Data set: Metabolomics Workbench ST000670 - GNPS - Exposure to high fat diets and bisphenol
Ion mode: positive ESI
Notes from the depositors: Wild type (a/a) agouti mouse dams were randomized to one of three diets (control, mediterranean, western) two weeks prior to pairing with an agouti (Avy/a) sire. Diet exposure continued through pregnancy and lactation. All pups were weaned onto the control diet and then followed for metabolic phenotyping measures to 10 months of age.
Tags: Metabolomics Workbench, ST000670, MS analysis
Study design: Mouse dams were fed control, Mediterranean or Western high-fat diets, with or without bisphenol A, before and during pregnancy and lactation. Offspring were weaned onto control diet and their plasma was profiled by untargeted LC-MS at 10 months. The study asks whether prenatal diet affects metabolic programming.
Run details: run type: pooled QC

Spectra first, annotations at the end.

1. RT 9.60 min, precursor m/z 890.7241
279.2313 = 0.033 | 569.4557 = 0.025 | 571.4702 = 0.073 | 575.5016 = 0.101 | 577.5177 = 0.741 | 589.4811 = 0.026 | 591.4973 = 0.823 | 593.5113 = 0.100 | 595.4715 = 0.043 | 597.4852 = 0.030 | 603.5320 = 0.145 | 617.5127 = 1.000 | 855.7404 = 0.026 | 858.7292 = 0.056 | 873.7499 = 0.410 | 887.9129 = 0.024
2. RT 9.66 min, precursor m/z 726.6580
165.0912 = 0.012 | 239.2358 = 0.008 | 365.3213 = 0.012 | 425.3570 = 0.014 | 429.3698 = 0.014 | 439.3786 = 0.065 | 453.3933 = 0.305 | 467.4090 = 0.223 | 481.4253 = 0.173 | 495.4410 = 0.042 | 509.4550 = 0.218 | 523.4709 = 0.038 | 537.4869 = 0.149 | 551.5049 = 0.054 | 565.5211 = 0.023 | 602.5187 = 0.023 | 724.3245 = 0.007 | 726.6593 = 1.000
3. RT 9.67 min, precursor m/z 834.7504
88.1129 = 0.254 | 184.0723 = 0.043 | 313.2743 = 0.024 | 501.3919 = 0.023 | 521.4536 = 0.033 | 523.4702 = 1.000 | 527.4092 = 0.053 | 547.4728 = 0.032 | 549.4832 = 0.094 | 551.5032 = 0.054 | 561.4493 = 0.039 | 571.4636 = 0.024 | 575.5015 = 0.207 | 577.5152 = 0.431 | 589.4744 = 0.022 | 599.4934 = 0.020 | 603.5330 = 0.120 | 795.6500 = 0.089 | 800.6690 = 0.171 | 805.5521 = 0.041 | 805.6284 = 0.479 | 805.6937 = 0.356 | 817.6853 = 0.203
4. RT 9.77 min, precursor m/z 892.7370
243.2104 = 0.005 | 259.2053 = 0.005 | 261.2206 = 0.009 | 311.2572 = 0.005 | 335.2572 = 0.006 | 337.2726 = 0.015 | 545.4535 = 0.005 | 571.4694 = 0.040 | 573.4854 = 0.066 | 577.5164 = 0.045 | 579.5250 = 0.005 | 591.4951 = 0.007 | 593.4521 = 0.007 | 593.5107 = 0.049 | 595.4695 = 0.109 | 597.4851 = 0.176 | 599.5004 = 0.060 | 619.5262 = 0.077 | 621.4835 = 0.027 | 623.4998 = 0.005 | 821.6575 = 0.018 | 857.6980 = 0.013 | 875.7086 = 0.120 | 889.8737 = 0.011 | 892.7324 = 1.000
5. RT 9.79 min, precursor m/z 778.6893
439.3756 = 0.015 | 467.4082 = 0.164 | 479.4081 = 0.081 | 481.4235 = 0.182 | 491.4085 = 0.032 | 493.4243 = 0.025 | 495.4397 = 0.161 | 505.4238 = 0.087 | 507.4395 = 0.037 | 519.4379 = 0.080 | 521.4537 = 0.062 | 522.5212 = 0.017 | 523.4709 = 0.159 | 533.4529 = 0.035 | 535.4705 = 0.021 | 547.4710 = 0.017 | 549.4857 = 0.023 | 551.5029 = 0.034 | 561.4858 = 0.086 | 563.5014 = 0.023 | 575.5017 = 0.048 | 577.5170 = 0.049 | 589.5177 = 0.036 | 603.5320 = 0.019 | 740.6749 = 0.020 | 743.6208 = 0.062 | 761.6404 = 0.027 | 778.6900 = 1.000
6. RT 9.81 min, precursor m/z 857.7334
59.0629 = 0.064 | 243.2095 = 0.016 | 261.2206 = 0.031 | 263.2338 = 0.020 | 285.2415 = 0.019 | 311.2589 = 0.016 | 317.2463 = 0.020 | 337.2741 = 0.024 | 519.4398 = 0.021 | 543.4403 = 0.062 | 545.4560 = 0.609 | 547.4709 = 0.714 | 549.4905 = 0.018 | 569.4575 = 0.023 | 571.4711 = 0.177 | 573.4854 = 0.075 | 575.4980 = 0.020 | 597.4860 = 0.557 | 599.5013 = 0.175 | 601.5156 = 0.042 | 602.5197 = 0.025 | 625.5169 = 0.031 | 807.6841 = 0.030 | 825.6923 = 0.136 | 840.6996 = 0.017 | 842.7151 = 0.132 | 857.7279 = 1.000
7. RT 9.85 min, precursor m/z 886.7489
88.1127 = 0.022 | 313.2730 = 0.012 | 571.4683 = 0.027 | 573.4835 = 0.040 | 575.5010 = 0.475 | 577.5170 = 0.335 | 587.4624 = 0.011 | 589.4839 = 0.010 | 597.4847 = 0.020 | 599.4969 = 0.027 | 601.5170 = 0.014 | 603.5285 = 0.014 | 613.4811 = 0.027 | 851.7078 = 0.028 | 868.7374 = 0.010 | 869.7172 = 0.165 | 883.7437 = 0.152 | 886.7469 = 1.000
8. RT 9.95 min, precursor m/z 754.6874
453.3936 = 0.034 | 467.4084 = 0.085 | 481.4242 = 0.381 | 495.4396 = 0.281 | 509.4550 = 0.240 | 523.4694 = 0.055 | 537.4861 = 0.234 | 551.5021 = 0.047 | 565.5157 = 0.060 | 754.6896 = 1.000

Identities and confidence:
1 (890.7241): Tentative composition C57H96NO6+.
Peak assignments: 617.5127 = C39H69O5+ | 603.5320 = C39H71O4+ | 595.4715 = C39H63O4+ | 593.5113 = C37H69O5+ | 591.4973 = C37H67O5+ | 577.5177 = C37H69O4+ | 575.5016 = C37H67O4+ | 571.4702 = C37H63O4+
2 (726.6580): triacylglycerol; TG 41:0; C44H84O6; [M+NH4]+.
Peak assignments: 726.6593 = precursor | 565.5211 = C36H69O4+ | 551.5049 = C35H67O4+ | 537.4869 = C34H65O4+ | 523.4709 = C33H63O4+ | 509.4550 = C32H61O4+ | 495.4410 = C31H59O4+ | 481.4253 = C30H57O4+ | 467.4090 = C29H55O4+ | 453.3933 = C28H53O4+ | 439.3786 = C27H51O4+
3 (834.7504): The ion is best explained as C52H100NO6+.
Peak assignments: 603.5330 = C39H71O4+ | 575.5015 = C37H67O4+ | 551.5032 = C35H67O4+ | 523.4702 = C33H63O4+ | 88.1129 = C5H14N+
4 (892.7370): Level 3: TG 54:8 | C57H94O6 | [M+NH4]+.
Peak assignments: 892.7324 = precursor | 875.7086 = C57H95O6+ | 857.6980 = C57H93O5+ | 821.6575 = C52H87NO6+• | 619.5262 = C39H71O5+ | 599.5004 = C39H67O4+ | 597.4851 = C39H65O4+ | 595.4695 = C39H63O4+ | 593.5107 = C37H69O5+ | 591.4951 = C37H67O5+ | 577.5164 = C37H69O4+ | 573.4854 = C37H65O4+ | 571.4694 = C37H63O4+ | 337.2726 = C21H37O3+ | 261.2206 = C18H29O+
5 (778.6893): triacylglycerol; TG 45:2; C48H88O6; [M+NH4]+. Sum composition; the individual chains are not resolved.
Peak assignments: 778.6900 = precursor | 740.6749 = C45H90NO6+ | 603.5320 = C39H71O4+ | 589.5177 = C38H69O4+ | 577.5170 = C37H69O4+ | 575.5017 = C37H67O4+ | 563.5014 = C36H67O4+ | 561.4858 = C36H65O4+ | 551.5029 = C35H67O4+ | 549.4857 = C35H65O4+ | 547.4710 = C35H63O4+ | 535.4705 = C34H63O4+ | 523.4709 = C33H63O4+ | 521.4537 = C33H61O4+ | 519.4379 = C33H59O4+ | 507.4395 = C32H59O4+ | 505.4238 = C32H57O4+ | 495.4397 = C31H59O4+ | 493.4243 = C31H57O4+ | 491.4085 = C31H55O4+ | 481.4235 = C30H57O4+ | 479.4081 = C30H55O4+ | 467.4082 = C29H55O4+ | 439.3756 = C27H51O4+
6 (857.7334): Ion formula C53H97N2O6+; adduct and structure open. This ion alone may not settle the call. Confidence 0.93.
Peak assignments: 857.7279 = precursor | 842.7151 = C52H94N2O6+• | 545.4560 = C35H61O4+ | 543.4403 = C35H59O4+ | 261.2206 = C18H29O+
7 (886.7489): Tentative composition C55H100NO7+.
Peak assignments: 886.7469 = precursor | 851.7078 = C55H95O6+ | 613.4811 = C39H65O5+ | 597.4847 = C39H65O4+ | 577.5170 = C37H69O4+ | 575.5010 = C37H67O4+
8 (754.6874): Level 3: TG 43:0 | C46H88O6 | [M+NH4]+.
Peak assignments: 754.6896 = precursor | 565.5157 = C36H69O4+ | 551.5021 = C35H67O4+ | 537.4861 = C34H65O4+ | 523.4694 = C33H63O4+ | 509.4550 = C32H61O4+ | 495.4396 = C31H59O4+ | 481.4242 = C30H57O4+ | 467.4084 = C29H55O4+ | 453.3936 = C28H53O4+
